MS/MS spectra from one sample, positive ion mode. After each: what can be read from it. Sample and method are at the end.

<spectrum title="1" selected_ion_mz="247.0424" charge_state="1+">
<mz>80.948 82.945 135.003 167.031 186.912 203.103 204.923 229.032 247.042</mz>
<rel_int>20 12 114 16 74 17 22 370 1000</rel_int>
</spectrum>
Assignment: C7H12NaO8+; most likely C7H12O8 as [M+Na]+. No structure assigned. Confidence 0.99. It comes off at 20 s.
Ranked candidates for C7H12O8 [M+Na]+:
- 2,3-dihydroxy-3-(3,4,5-trihydroxyoxolan-2-yl)propanoic acid, O=C(O)C(O)C(O)C1OC(O)C(O)C1O, p=8%
- 2,3,4,5,6-pentahydroxy-7-oxoheptanoic acid, O=CC(O)C(O)C(O)C(O)C(O)C(=O)O, p=7%
- 2,3,4,5-tetrahydroxyheptanedioic acid, O=C(O)CC(O)C(O)C(O)C(O)C(=O)O, p=7%
- other, p=78%
Peak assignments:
- 247.042 C7H12NaO8+ (precursor)
- 229.032 C7H10NaO7+ (loss of H2O)
- 167.031 C6H8NaO4+ (loss of CH4O4)

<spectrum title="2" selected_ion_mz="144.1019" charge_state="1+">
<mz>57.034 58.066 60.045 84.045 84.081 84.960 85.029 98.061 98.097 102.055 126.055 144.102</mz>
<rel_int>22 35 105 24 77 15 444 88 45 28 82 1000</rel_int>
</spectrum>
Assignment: The ion is C7H14NO2+. Confidence 1.00. It comes off at 20 s.
Peak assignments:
- 144.102 C7H14NO2+ (precursor)
- 102.055 C4H8NO2+ (loss of C3H6)
- 98.097 C6H12N+ (loss of CH2O2)
- 98.061 C5H8NO+ (loss of C2H6O)
- 85.029 C4H5O2+ (loss of C3H9N)
- 84.081 C5H10N+ (loss of C2H4O2)
- 84.045 C4H6NO+ (loss of C3H8O)
- 60.045 C2H6NO+ (loss of C5H8O)
- 58.066 C3H8N+ (loss of C4H6O2)
- 57.034 C3H5O+ (loss of C4H9NO)

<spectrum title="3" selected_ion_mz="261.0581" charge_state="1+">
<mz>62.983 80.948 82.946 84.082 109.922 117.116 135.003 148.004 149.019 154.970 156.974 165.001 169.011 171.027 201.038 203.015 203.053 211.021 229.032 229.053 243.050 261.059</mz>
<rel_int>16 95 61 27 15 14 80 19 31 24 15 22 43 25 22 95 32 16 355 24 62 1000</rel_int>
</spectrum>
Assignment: C8H14NaO8+; most likely C8H14O8 as [M+Na]+. No structure assigned. Confidence 0.90. It comes off at 23 s.
Ranked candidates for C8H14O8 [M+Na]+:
- COC1(C(=O)O)OC(CO)C(O)C(O)C1O, p=27%
- other, p=73%
Peak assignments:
- 261.059 C8H14NaO8+ (precursor)
- 229.032 C7H10NaO7+ (loss of CH4O)
- 203.053 C6H12NaO6+ (loss of C2H2O2)
- 201.038 C6H10NaO6+ (loss of C2H4O2)
- 171.027 C5H8NaO5+ (loss of C3H6O3)
- 169.011 C5H6NaO5+ (loss of C3H8O3)
- 165.001 C2H6NaO7+ (loss of C6H8O)
- 156.974 C3H2NaO6+ (loss of C5H12O2)

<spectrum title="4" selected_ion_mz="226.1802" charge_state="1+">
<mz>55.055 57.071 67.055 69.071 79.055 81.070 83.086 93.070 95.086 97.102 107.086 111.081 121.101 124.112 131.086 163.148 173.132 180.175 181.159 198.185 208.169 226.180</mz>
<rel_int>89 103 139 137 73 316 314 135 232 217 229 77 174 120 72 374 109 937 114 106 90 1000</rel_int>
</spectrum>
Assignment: The ion is C13H24NO2+. Confidence 1.00. It comes off at 260 s.
Ranked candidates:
- 13-amino-13-oxotridecanoic acid, NC(=O)CCCCCCCCCCCC(=O)O as [M+H-H2O]+ (in silico), p=9%
- azacyclotetradecane-2,14-dione, O=C1CCCCCCCCCCCC(=O)N1 as [M+H]+, p=3%
- 12-(methylamino)-12-oxododecanoic acid, CNC(=O)CCCCCCCCCCC(=O)O as [M+H-H2O]+, p=3%
- other, p=85%
Peak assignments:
- 226.180 C13H24NO2+ (precursor)
- 208.169 C13H22NO+ (loss of H2O)
- 198.185 C12H24NO+ (loss of CO)
- 181.159 C12H21O+ (loss of CH3NO)
- 180.175 C12H22N+ (loss of CH2O2)
- 173.132 C13H17+ (loss of 2 H2O + NH3)
- 163.148 C12H19+ (loss of CH5NO2)
- 131.086 C10H11+ (loss of C3H13NO2)
- 124.112 C8H14N+ (loss of C5H10O2)
- 121.101 C9H13+ (loss of C4H11NO2)
- 111.081 C7H11O+ (loss of C6H13NO)
- 107.086 C8H11+ (loss of C5H13NO2)
- 97.102 C7H13+ (loss of C6H11NO2)
- 95.086 C7H11+ (loss of C6H13NO2)
- 93.070 C7H9+ (loss of C6H15NO2)
- 83.086 C6H11+ (loss of C7H13NO2)
- 81.070 C6H9+ (loss of C7H15NO2)
- 79.055 C6H7+ (loss of C7H17NO2)
- 69.071 C5H9+ (loss of C8H15NO2)
- 67.055 C5H7+ (loss of C8H17NO2)
- 57.071 C4H9+ (loss of C9H15NO2)
- 55.055 C4H7+ (loss of C9H17NO2)

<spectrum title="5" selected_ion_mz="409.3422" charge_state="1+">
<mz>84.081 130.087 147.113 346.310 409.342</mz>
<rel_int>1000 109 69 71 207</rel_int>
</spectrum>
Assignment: C24H45N2O3+; most likely C24H44N2O3 as [M+H]+. No structure assigned. Class: Carboxylic acids and derivatives. Confidence 0.99. It comes off at 357 s.
Peak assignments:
- 409.342 C24H45N2O3+ (precursor)
- 346.310 C23H40NO+ (loss of CH5NO2)
- 147.113 C6H15N2O2+
- 130.087 C6H12NO2+
- 84.081 C5H10N+

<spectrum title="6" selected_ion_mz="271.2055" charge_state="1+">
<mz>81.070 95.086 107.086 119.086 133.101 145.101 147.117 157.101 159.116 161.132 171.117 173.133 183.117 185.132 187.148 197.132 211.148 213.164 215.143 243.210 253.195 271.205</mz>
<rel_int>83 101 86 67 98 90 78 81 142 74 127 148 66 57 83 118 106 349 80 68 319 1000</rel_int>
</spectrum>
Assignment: Neutral formula C19H28O2 ([M+H-H2O]+); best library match Dehydroepiandrosterone, SMILES CC12CCC3C(CC=C4CC(O)CCC43C)C1CCC2=O. Class: Lipids and lipid-like molecules > Steroids and steroid derivatives. It comes off at 357 s.
Peak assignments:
- 271.205 C19H27O+ (precursor)
- 253.195 C19H25+ (loss of H2O)
- 215.143 C15H19O+ (loss of C4H8)
- 213.164 C16H21+ (loss of C3H6O)
- 211.148 C16H19+ (loss of C3H8O)
- 197.132 C15H17+ (loss of C4H10O)
- 187.148 C14H19+ (loss of C5H8O)
- 185.132 C14H17+ (loss of C5H10O)
- 183.117 C14H15+ (loss of C5H12O)
- 173.133 C13H17+ (loss of C6H10O)
- 171.117 C13H15+ (loss of C6H12O)
- 161.132 C12H17+ (loss of C7H10O)
- 159.116 C12H15+ (loss of C7H12O)
- 157.101 C12H13+ (loss of C7H14O)
- 147.117 C11H15+ (loss of C8H12O)
- 145.101 C11H13+ (loss of C8H14O)
- 133.101 C10H13+ (loss of C9H14O)
- 119.086 C9H11+ (loss of C10H16O)
- 107.086 C8H11+ (loss of C11H16O)
- 95.086 C7H11+ (loss of C12H16O)
- 81.070 C6H9+ (loss of C13H18O)

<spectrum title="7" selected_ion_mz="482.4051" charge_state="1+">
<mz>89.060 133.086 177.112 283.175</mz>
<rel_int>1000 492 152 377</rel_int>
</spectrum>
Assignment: C25H56NO7+; most likely C25H52O7 as [M+NH4]+. No structure assigned. Class: Organooxygen compounds. Confidence 0.93. It comes off at 443 s.
Ranked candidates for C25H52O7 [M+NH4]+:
- CCCCCCCCCCCCCOCCOCCOCCOCCOCCOCCO, p=28%
- CCCCCCCCCCCC(C)OCCOCCOCCOCCOCCOCCO (in silico), p=6%
- other, p=66%
Peak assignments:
- 283.175 C12H27O7+ (loss of C13H29N)

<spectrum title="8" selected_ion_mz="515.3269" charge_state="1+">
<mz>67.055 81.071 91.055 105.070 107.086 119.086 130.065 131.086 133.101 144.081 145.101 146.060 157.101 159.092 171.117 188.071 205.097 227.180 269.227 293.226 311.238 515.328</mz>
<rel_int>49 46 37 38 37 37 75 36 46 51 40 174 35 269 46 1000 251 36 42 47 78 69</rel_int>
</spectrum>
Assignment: C33H43N2O3+; most likely C33H42N2O3 as [M+H]+. No structure assigned. Class: Carboxylic acids and derivatives. Confidence 0.96. It comes off at 455 s.
Peak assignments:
- 515.328 C33H43N2O3+ (precursor)
- 311.238 C22H31O+
- 293.226 C22H29+
- 269.227 C20H29+
- 205.097 C11H13N2O2+
- 188.071 C11H10NO2+
- 171.117 C13H15+
- 159.092 C10H11N2+
- 146.060 C9H8NO+
- 145.101 C11H13+
- 144.081 C10H10N+
- 133.101 C10H13+
- 130.065 C9H8N+
- 81.071 C6H9+
- 67.055 C5H7+

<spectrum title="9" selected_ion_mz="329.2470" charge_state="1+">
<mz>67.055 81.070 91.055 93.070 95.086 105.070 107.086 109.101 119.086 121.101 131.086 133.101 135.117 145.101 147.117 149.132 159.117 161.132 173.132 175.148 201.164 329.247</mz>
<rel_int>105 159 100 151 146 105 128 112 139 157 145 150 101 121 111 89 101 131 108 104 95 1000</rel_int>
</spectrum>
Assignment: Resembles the [M+H-H2O]+ spectrum of FA 20:4;O (m/z 303.2319); the precursor differs by +C2H2. Ion formula C22H33O2+. Suggests C2H2 more (two carbons and a double bond). The scaffold is a hypothesis. It comes off at 464 s.
Peak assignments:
- 329.247 C22H33O2+ (precursor)
- 201.164 C15H21+ (loss of C7H12O2)
- 175.148 C13H19+ (loss of C9H14O2)
- 173.132 C13H17+ (loss of C9H16O2)
- 161.132 C12H17+ (loss of C10H16O2)
- 159.117 C12H15+ (loss of C10H18O2)
- 149.132 C11H17+ (loss of C11H16O2)
- 147.117 C11H15+ (loss of C11H18O2)
- 145.101 C11H13+ (loss of C11H20O2)
- 135.117 C10H15+ (loss of C12H18O2)
- 133.101 C10H13+ (loss of C12H20O2)
- 131.086 C10H11+ (loss of C12H22O2)
- 121.101 C9H13+
- 119.086 C9H11+
- 109.101 C8H13+
- 107.086 C8H11+
- 105.070 C8H9+
- 95.086 C7H11+
- 93.070 C7H9+
- 91.055 C7H7+
- 81.070 C6H9+
- 67.055 C5H7+

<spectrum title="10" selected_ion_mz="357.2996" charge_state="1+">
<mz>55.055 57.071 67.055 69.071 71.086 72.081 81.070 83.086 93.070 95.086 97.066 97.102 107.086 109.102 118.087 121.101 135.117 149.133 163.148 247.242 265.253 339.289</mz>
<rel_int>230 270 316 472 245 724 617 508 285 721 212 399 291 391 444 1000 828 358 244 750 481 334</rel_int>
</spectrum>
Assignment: Lipid MG 18:1 (C21H40O4, [M+H]+), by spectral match. Class: monoacylglycerol. It comes off at 477 s.
Peak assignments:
- 265.253 C18H33O+ (loss of C3H8O3)
- 247.242 C18H31+ (loss of C3H10O4)
- 163.148 C12H19+ (loss of C9H22O4)
- 149.133 C11H17+
- 135.117 C10H15+
- 121.101 C9H13+
- 109.102 C8H13+
- 107.086 C8H11+
- 97.102 C7H13+
- 97.066 C6H9O+
- 95.086 C7H11+
- 93.070 C7H9+
- 83.086 C6H11+
- 81.070 C6H9+
- 71.086 C5H11+
- 69.071 C5H9+
- 67.055 C5H7+
- 57.071 C4H9+
- 55.055 C4H7+

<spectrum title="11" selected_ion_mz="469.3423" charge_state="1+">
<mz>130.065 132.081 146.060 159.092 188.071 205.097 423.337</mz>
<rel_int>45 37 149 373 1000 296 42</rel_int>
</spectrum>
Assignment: C29H45N2O3+; most likely C29H44N2O3 as [M+H]+. No structure assigned. Confidence 0.99. It comes off at 481 s.
Peak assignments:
- 423.337 C28H43N2O+ (loss of CH2O2)
- 205.097 C11H13N2O2+
- 188.071 C11H10NO2+
- 159.092 C10H11N2+
- 146.060 C9H8NO+
- 130.065 C9H8N+

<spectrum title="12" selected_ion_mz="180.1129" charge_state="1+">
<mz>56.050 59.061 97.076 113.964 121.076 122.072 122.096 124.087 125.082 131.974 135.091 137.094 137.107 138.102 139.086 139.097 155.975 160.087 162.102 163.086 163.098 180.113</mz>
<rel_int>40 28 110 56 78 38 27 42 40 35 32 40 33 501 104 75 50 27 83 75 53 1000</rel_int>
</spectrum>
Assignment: The ion is C9H14N3O+. Confidence 0.99. It comes off at 708 s.
Peak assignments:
- 180.113 C9H14N3O+ (precursor)
- 162.102 C9H12N3+ (loss of H2O)
- 139.086 C7H11N2O+ (loss of C2H3N)
- 138.102 C7H12N3+ (loss of C2H2O)
- 137.107 C8H13N2+ (loss of HNCO)
- 135.091 C8H11N2+ (loss of CH3NO)
- 124.087 C6H10N3+ (loss of C3H4O)
- 122.096 C8H12N+ (loss of CH2N2O)
- 122.072 C6H8N3+ (loss of C3H6O)
- 121.076 C7H9N2+ (loss of C2H5NO)
- 97.076 C5H9N2+ (loss of C4H5NO)
- 59.061 C2H7N2+ (loss of C7H7NO)
- 56.050 C3H6N+ (loss of C6H8N2O)

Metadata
Species: Mus musculus
Acquired on: Q Exactive
Preparation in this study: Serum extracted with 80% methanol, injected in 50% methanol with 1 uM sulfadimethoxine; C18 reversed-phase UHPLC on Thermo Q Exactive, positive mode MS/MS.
Run details: method: C18 RP UHPLC, Q Exactive, positive mode; extract: 80% methanol; material: blood serum; treatment: LCMV infection (lymphocytic choriomeningitis virus)
Data set: Lab Serum Samples 11122019
Tags: Mouse, serum
